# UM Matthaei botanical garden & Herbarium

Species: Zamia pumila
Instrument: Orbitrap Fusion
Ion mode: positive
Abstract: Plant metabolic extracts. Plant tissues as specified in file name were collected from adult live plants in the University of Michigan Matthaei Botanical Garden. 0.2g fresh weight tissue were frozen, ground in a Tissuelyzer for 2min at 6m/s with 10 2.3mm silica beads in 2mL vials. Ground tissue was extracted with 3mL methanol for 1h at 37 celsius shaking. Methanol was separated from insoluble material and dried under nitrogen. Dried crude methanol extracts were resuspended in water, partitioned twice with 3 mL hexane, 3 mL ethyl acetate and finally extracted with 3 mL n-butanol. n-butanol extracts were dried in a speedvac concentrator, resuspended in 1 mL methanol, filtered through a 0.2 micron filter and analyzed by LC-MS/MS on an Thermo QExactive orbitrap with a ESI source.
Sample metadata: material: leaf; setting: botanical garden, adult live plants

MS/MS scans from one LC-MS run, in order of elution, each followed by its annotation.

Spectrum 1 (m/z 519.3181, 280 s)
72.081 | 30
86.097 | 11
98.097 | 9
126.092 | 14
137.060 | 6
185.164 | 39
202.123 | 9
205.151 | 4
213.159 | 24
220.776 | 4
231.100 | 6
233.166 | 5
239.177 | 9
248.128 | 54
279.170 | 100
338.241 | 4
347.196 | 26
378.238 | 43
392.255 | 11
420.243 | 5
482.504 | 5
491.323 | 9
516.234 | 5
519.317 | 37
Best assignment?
C27H43N4O6+; most likely C27H42N4O6 as [M+H]+. No structure assigned.
Fragment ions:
519.317 = C27H43N4O6+ precursor
491.323 = C26H43N4O5+
392.255 = C21H34N3O4+
378.238 = C20H32N3O4+
347.196 = C19H27N2O4+
279.170 = C15H23N2O3+
248.128 = C14H18NO3+
239.177 = C13H23N2O2+
233.166 = C14H21N2O+
213.159 = C11H21N2O2+
202.123 = C13H16NO+
185.164 = C10H21N2O+
137.060 = C8H9O2+
126.092 = C7H12NO+
98.097 = C6H12N+
86.097 = C5H12N+
72.081 = C4H10N+

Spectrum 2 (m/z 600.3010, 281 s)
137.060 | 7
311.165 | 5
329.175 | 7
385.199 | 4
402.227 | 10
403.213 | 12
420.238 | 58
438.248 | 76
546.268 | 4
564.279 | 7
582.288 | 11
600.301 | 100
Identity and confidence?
Ion formula C29H46NO12+; adduct and structure open.
Fragment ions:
600.301 = C29H46NO12+ precursor
564.279 = C29H42NO10+
438.248 = C23H36NO7+
420.238 = C23H34NO6+
403.213 = C23H31O6+
402.227 = C23H32NO5+
329.175 = C20H25O4+
311.165 = C20H23O3+
137.060 = C8H9O2+

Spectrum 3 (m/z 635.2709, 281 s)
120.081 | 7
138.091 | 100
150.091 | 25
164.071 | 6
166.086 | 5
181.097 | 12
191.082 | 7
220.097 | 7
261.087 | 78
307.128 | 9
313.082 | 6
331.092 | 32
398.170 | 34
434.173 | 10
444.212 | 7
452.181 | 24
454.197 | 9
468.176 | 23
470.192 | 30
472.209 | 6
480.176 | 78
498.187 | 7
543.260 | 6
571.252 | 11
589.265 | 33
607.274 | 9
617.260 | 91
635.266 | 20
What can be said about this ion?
C33H39N4O9+; most likely C33H38N4O9 as [M+H]+. No structure assigned. Class: Tetrapyrroles and derivatives.
Fragment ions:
635.266 = C33H39N4O9+ precursor
617.260 = C33H37N4O8+
607.274 = C32H39N4O8+
589.265 = C32H37N4O7+
571.252 = C29H37N3O9+•
498.187 = C25H28N3O8+
480.176 = C25H26N3O7+
472.209 = C24H30N3O7+
470.192 = C24H28N3O7+
468.176 = C24H26N3O7+
454.197 = C24H28N3O6+
452.181 = C24H26N3O6+
444.212 = C23H30N3O6+
434.173 = C24H24N3O5+
398.170 = C21H24N3O5+
331.092 = C16H15N2O6+
313.082 = C16H13N2O5+
307.128 = C15H19N2O5+
261.087 = C13H13N2O4+
220.097 = C12H14NO3+
191.082 = C10H11N2O2+
181.097 = C9H13N2O2+
166.086 = C9H12NO2+
164.071 = C9H10NO2+
150.091 = C9H12NO+
138.091 = C8H12NO+
120.081 = C8H10N+

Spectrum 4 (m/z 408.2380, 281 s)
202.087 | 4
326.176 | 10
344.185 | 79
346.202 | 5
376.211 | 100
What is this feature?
C22H34NO6+; most likely C22H33NO6 as [M+H]+. No structure assigned.
Fragment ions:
376.211 = C21H30NO5+
346.202 = C20H28NO4+
344.185 = C20H26NO4+
326.176 = C20H24NO3+
202.087 = C12H12NO2+

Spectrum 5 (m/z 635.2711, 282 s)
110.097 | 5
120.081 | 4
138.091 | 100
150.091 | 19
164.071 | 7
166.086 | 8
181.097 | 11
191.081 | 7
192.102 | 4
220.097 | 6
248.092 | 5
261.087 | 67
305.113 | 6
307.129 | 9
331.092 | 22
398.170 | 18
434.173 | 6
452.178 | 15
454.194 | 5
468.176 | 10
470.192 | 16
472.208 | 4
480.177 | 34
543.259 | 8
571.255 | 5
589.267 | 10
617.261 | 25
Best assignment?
C33H39N4O9+; most likely C33H38N4O9 as [M+H]+. No structure assigned.
Fragment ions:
617.261 = C33H37N4O8+
589.267 = C32H37N4O7+
571.255 = C32H35N4O6+
480.177 = C25H26N3O7+
472.208 = C24H30N3O7+
470.192 = C24H28N3O7+
468.176 = C24H26N3O7+
452.178 = C21H28N2O9+•
331.092 = C16H15N2O6+
307.129 = C15H19N2O5+
305.113 = C15H17N2O5+
261.087 = C13H13N2O4+
248.092 = C13H14NO4+
220.097 = C12H14NO3+
192.102 = C11H14NO2+
191.081 = C10H11N2O2+
181.097 = C9H13N2O2+
166.086 = C9H12NO2+
164.071 = C9H10NO2+
150.091 = C9H12NO+
138.091 = C8H12NO+
120.081 = C8H10N+
110.097 = C7H12N+

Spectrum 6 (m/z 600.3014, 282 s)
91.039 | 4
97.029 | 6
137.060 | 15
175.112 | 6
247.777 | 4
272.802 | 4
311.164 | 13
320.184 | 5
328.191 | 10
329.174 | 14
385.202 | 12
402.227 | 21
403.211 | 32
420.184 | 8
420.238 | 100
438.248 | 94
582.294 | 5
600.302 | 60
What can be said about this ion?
Ion formula C29H46NO12+; adduct and structure open.
Fragment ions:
600.302 = C29H46NO12+ precursor
582.294 = C29H44NO11+
438.248 = C23H36NO7+
420.238 = C23H34NO6+
403.211 = C23H31O6+
402.227 = C23H32NO5+
329.174 = C20H25O4+
328.191 = C20H26NO3+
311.164 = C20H23O3+
175.112 = C12H15O+
137.060 = C8H9O2+
97.029 = C5H5O2+
91.039 = C3H7O3+

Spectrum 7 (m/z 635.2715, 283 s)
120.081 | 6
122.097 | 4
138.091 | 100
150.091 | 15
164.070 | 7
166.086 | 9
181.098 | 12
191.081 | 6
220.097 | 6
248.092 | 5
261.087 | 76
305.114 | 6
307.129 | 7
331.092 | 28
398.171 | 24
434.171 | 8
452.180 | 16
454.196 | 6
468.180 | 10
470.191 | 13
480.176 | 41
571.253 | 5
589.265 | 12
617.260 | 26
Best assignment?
C33H39N4O9+; most likely C33H38N4O9 as [M+H]+. No structure assigned. Class: Tetrapyrroles and derivatives.
Fragment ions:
617.260 = C33H37N4O8+
589.265 = C32H37N4O7+
480.176 = C25H26N3O7+
470.191 = C24H28N3O7+
468.180 = C29H26NO5+
454.196 = C24H28N3O6+
452.180 = C24H26N3O6+
434.171 = C24H24N3O5+
398.171 = C21H24N3O5+
331.092 = C16H15N2O6+
307.129 = C15H19N2O5+
305.114 = C15H17N2O5+
261.087 = C13H13N2O4+
248.092 = C13H14NO4+
220.097 = C12H14NO3+
191.081 = C10H11N2O2+
181.098 = C9H13N2O2+
166.086 = C9H12NO2+
164.070 = C9H10NO2+
150.091 = C9H12NO+
138.091 = C8H12NO+
122.097 = C8H12N+
120.081 = C8H10N+

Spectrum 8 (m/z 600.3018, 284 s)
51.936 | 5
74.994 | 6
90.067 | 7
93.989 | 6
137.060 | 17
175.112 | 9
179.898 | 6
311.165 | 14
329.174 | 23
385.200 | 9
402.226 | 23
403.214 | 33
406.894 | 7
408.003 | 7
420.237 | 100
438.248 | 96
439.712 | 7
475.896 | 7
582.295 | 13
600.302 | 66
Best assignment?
Ion formula C29H46NO12+; adduct and structure open.
Fragment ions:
600.302 = C29H46NO12+ precursor
582.295 = C29H44NO11+
438.248 = C23H36NO7+
420.237 = C23H34NO6+
403.214 = C23H31O6+
402.226 = C23H32NO5+
329.174 = C20H25O4+
311.165 = C20H23O3+
175.112 = C12H15O+
137.060 = C8H9O2+

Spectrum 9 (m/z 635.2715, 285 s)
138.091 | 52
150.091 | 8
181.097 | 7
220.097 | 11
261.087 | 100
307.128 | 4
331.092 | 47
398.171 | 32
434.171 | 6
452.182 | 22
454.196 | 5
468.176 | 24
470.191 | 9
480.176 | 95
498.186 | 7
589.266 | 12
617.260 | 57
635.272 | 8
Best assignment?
C33H39N4O9+; most likely C33H38N4O9 as [M+H]+. No structure assigned. Class: Tetrapyrroles and derivatives.
Fragment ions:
635.272 = C33H39N4O9+ precursor
617.260 = C33H37N4O8+
589.266 = C32H37N4O7+
498.186 = C25H28N3O8+
480.176 = C25H26N3O7+
470.191 = C24H28N3O7+
468.176 = C24H26N3O7+
454.196 = C24H28N3O6+
452.182 = C24H26N3O6+
434.171 = C24H24N3O5+
398.171 = C21H24N3O5+
331.092 = C16H15N2O6+
307.128 = C15H19N2O5+
261.087 = C13H13N2O4+
220.097 = C12H14NO3+
181.097 = C9H13N2O2+
150.091 = C9H12NO+
138.091 = C8H12NO+

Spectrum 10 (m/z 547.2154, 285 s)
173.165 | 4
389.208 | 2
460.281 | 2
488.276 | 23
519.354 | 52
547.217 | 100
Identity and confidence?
No annotation.

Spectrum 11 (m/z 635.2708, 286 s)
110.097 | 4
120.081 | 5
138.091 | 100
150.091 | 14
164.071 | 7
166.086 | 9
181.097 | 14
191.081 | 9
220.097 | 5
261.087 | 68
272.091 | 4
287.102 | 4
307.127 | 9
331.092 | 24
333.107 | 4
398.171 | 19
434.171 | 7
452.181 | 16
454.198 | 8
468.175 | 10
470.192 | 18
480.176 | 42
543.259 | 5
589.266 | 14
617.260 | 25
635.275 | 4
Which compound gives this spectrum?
C33H39N4O9+; most likely C33H38N4O9 as [M+H]+. No structure assigned.
Fragment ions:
635.275 = C33H39N4O9+ precursor
617.260 = C33H37N4O8+
589.266 = C32H37N4O7+
480.176 = C25H26N3O7+
470.192 = C24H28N3O7+
468.175 = C24H26N3O7+
454.198 = C24H28N3O6+
452.181 = C24H26N3O6+
434.171 = C24H24N3O5+
398.171 = C21H24N3O5+
333.107 = C16H17N2O6+
331.092 = C16H15N2O6+
287.102 = C15H15N2O4+
272.091 = C15H14NO4+
261.087 = C13H13N2O4+
220.097 = C12H14NO3+
191.081 = C10H11N2O2+
181.097 = C9H13N2O2+
166.086 = C9H12NO2+
164.071 = C9H10NO2+
150.091 = C9H12NO+
138.091 = C8H12NO+
120.081 = C8H10N+
110.097 = C7H12N+

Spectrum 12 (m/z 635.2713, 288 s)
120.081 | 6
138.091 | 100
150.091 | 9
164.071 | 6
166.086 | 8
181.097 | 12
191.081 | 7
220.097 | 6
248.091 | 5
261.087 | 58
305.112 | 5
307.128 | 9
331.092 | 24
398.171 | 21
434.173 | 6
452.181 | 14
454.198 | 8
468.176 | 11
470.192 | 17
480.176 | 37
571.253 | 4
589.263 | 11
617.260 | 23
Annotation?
C33H39N4O9+; most likely C33H38N4O9 as [M+H]+. No structure assigned.
Fragment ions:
617.260 = C33H37N4O8+
480.176 = C25H26N3O7+
470.192 = C24H28N3O7+
468.176 = C24H26N3O7+
454.198 = C24H28N3O6+
452.181 = C24H26N3O6+
434.173 = C24H24N3O5+
398.171 = C21H24N3O5+
331.092 = C16H15N2O6+
307.128 = C15H19N2O5+
305.112 = C15H17N2O5+
261.087 = C13H13N2O4+
248.091 = C13H14NO4+
220.097 = C12H14NO3+
191.081 = C10H11N2O2+
181.097 = C9H13N2O2+
166.086 = C9H12NO2+
164.071 = C9H10NO2+
150.091 = C9H12NO+
138.091 = C8H12NO+
120.081 = C8H10N+

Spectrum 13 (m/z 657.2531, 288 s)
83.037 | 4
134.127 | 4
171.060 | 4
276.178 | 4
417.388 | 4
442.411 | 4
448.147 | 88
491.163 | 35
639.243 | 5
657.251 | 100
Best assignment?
Ion C34H40F2N2O7P+; neutral C34H39F2N2O7P, RDBE 16; structure open.
Fragment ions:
657.251 = C34H40F2N2O7P+ precursor
639.243 = C34H38F2N2O6P+
276.178 = C14H24F2NO2+
171.060 = C12H8F+

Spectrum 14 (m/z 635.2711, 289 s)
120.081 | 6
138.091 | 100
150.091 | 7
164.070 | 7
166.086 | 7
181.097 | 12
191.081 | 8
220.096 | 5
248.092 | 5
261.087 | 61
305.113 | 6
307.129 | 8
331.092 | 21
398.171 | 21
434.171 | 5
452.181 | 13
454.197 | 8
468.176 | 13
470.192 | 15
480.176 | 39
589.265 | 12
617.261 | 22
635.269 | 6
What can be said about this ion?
C33H39N4O9+; most likely C33H38N4O9 as [M+H]+. No structure assigned. Class: Tetrapyrroles and derivatives.
Fragment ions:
635.269 = C33H39N4O9+ precursor
617.261 = C33H37N4O8+
589.265 = C32H37N4O7+
480.176 = C25H26N3O7+
470.192 = C24H28N3O7+
468.176 = C24H26N3O7+
454.197 = C24H28N3O6+
452.181 = C24H26N3O6+
434.171 = C24H24N3O5+
398.171 = C21H24N3O5+
331.092 = C16H15N2O6+
307.129 = C15H19N2O5+
305.113 = C15H17N2O5+
261.087 = C13H13N2O4+
248.092 = C13H14NO4+
220.096 = C12H14NO3+
191.081 = C10H11N2O2+
181.097 = C9H13N2O2+
166.086 = C9H12NO2+
164.070 = C9H10NO2+
150.091 = C9H12NO+
138.091 = C8H12NO+
120.081 = C8H10N+

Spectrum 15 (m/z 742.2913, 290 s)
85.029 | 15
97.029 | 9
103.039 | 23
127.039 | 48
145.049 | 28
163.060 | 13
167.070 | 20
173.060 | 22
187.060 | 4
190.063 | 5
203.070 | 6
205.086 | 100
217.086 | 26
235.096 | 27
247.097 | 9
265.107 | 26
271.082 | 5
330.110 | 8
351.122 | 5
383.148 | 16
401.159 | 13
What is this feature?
Level 3: related to the [M+NH4]+ ion of a known compound, COc1cc(C2OCC3C(c4cc(OC)c(OC5OC(CO)C(O)C(O)C5OC5OC(C)C(O)C(O)C5O)c(OC)c4)OCC23)cc(OC)c1O, with -H2 (-2.0157 Da). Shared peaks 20, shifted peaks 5. Likely C34H44O17, observed as [M+NH4]+. The link is tentative.
Fragment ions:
383.148 = C22H23O6+
351.122 = C21H19O5+
265.107 = C14H17O5+
247.097 = C14H15O4+
235.096 = C13H15O4+
217.086 = C13H13O3+
205.086 = C12H13O3+
203.070 = C12H11O3+
173.060 = C11H9O2+
167.070 = C9H11O3+
145.049 = C6H9O4+
127.039 = C6H7O3+
97.029 = C5H5O2+
85.029 = C4H5O2+

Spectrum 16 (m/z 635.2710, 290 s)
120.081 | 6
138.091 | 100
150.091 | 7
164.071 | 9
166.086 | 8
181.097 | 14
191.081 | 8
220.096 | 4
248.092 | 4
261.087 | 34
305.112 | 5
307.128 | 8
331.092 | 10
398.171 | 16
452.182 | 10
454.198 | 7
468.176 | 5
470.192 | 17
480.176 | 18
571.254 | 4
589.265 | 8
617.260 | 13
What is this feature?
C33H39N4O9+; most likely C33H38N4O9 as [M+H]+. No structure assigned. Class: Tetrapyrroles and derivatives.
Fragment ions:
617.260 = C33H37N4O8+
589.265 = C32H37N4O7+
571.254 = C32H35N4O6+
480.176 = C25H26N3O7+
470.192 = C24H28N3O7+
468.176 = C24H26N3O7+
454.198 = C24H28N3O6+
452.182 = C24H26N3O6+
398.171 = C21H24N3O5+
331.092 = C16H15N2O6+
307.128 = C15H19N2O5+
305.112 = C15H17N2O5+
261.087 = C13H13N2O4+
248.092 = C13H14NO4+
220.096 = C12H14NO3+
191.081 = C10H11N2O2+
181.097 = C9H13N2O2+
166.086 = C9H12NO2+
164.071 = C9H10NO2+
150.091 = C9H12NO+
138.091 = C8H12NO+
120.081 = C8H10N+

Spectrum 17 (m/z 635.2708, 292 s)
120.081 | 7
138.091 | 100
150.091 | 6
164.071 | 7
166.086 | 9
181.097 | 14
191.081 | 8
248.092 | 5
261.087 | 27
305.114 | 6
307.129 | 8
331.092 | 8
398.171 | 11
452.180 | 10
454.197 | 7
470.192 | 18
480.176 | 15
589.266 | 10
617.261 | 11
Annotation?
C33H39N4O9+; most likely C33H38N4O9 as [M+H]+. No structure assigned. Class: Tetrapyrroles and derivatives.
Fragment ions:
617.261 = C33H37N4O8+
589.266 = C32H37N4O7+
480.176 = C25H26N3O7+
470.192 = C24H28N3O7+
454.197 = C24H28N3O6+
452.180 = C24H26N3O6+
398.171 = C21H24N3O5+
331.092 = C16H15N2O6+
307.129 = C15H19N2O5+
305.114 = C15H17N2O5+
261.087 = C13H13N2O4+
248.092 = C13H14NO4+
191.081 = C10H11N2O2+
181.097 = C9H13N2O2+
166.086 = C9H12NO2+
164.071 = C9H10NO2+
150.091 = C9H12NO+
138.091 = C8H12NO+
120.081 = C8H10N+

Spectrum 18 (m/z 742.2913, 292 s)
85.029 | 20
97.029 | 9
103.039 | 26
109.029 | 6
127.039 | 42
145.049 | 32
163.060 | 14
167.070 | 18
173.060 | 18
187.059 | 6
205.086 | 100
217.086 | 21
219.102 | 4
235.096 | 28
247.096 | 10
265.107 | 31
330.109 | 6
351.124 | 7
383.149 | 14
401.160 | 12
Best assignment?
C34H48NO17+; most likely C34H44O17 as [M+NH4]+. No structure assigned. Class: Lignan glycosides.
Fragment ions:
401.160 = C22H25O7+
383.149 = C22H23O6+
351.124 = C21H19O5+
265.107 = C14H17O5+
247.096 = C14H15O4+
235.096 = C13H15O4+
219.102 = C13H15O3+
217.086 = C13H13O3+
205.086 = C12H13O3+
173.060 = C11H9O2+
167.070 = C9H11O3+
163.060 = C6H11O5+
145.049 = C6H9O4+
127.039 = C6H7O3+
109.029 = C6H5O2+
103.039 = C4H7O3+
97.029 = C5H5O2+
85.029 = C4H5O2+
Candidates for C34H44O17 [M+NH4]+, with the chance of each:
COc1cc(C2OCC3C(c4cc(OC)c(OC5OC(COC(=O)CC(C)(O)CC(=O)O)C(O)C(O)C5O)c(OC)c4)OCC23)cc(OC)c1O, p=49%
none of these, p=51%

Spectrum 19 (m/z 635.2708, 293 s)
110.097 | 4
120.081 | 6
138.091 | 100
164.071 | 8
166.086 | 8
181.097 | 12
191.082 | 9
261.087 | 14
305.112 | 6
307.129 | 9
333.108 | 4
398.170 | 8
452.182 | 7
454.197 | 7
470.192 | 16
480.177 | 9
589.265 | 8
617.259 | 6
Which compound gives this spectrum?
C33H39N4O9+; most likely C33H38N4O9 as [M+H]+. No structure assigned. Class: Tetrapyrroles and derivatives.
Fragment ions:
617.259 = C33H37N4O8+
589.265 = C32H37N4O7+
480.177 = C25H26N3O7+
470.192 = C24H28N3O7+
454.197 = C24H28N3O6+
452.182 = C24H26N3O6+
398.170 = C21H24N3O5+
333.108 = C16H17N2O6+
307.129 = C15H19N2O5+
305.112 = C15H17N2O5+
261.087 = C13H13N2O4+
191.082 = C10H11N2O2+
181.097 = C9H13N2O2+
166.086 = C9H12NO2+
164.071 = C9H10NO2+
138.091 = C8H12NO+
120.081 = C8H10N+
110.097 = C7H12N+

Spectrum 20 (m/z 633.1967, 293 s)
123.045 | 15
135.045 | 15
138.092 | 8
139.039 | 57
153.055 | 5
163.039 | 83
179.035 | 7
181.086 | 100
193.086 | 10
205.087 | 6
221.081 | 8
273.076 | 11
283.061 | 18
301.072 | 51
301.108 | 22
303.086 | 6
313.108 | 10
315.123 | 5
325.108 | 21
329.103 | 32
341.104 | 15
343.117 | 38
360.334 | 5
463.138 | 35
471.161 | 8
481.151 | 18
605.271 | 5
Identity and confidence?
C34H33O12+; most likely C34H32O12 as [M+H]+. No structure assigned.
Fragment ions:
481.151 = C26H25O9+
471.161 = C32H23O4+
463.138 = C26H23O8+
343.117 = C19H19O6+
341.104 = C19H17O6+
329.103 = C18H17O6+
325.108 = C19H17O5+
315.123 = C18H19O5+
313.108 = C18H17O5+
303.086 = C16H15O6+
301.108 = C17H17O5+
301.072 = C16H13O6+
283.061 = C16H11O5+
273.076 = C15H13O5+
221.081 = C12H13O4+
205.087 = C12H13O3+
193.086 = C11H13O3+
181.086 = C10H13O3+
179.035 = C9H7O4+
163.039 = C9H7O3+
153.055 = C8H9O3+
139.039 = C7H7O3+
135.045 = C8H7O2+
123.045 = C7H7O2+

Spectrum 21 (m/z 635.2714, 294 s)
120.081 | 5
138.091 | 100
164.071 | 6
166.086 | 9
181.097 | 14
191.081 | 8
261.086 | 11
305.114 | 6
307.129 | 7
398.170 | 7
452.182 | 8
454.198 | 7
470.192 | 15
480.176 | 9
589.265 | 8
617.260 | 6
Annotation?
C33H39N4O9+; most likely C33H38N4O9 as [M+H]+. No structure assigned. Class: Tetrapyrroles and derivatives.
Fragment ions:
617.260 = C33H37N4O8+
589.265 = C32H37N4O7+
480.176 = C25H26N3O7+
470.192 = C24H28N3O7+
454.198 = C24H28N3O6+
452.182 = C24H26N3O6+
398.170 = C21H24N3O5+
307.129 = C15H19N2O5+
305.114 = C15H17N2O5+
261.086 = C13H13N2O4+
191.081 = C10H11N2O2+
181.097 = C9H13N2O2+
166.086 = C9H12NO2+
164.071 = C9H10NO2+
138.091 = C8H12NO+
120.081 = C8H10N+

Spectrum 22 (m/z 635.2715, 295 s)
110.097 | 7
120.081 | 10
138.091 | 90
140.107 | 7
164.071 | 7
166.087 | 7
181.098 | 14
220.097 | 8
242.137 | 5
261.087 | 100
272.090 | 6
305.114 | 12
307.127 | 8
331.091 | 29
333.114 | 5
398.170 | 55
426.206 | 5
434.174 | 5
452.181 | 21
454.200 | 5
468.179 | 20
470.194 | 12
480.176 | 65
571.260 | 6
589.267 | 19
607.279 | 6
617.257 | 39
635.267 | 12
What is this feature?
C33H39N4O9+; most likely C33H38N4O9 as [M+H]+. No structure assigned.
Fragment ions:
635.267 = C33H39N4O9+ precursor
607.279 = C32H39N4O8+
589.267 = C32H37N4O7+
480.176 = C25H26N3O7+
470.194 = C24H28N3O7+
452.181 = C24H26N3O6+
426.206 = C28H28NO3+
331.091 = C16H15N2O6+
305.114 = C15H17N2O5+
261.087 = C13H13N2O4+
220.097 = C12H14NO3+
181.098 = C9H13N2O2+
166.087 = C9H12NO2+
164.071 = C9H10NO2+
140.107 = C8H14NO+
138.091 = C8H12NO+
120.081 = C8H10N+
110.097 = C7H12N+
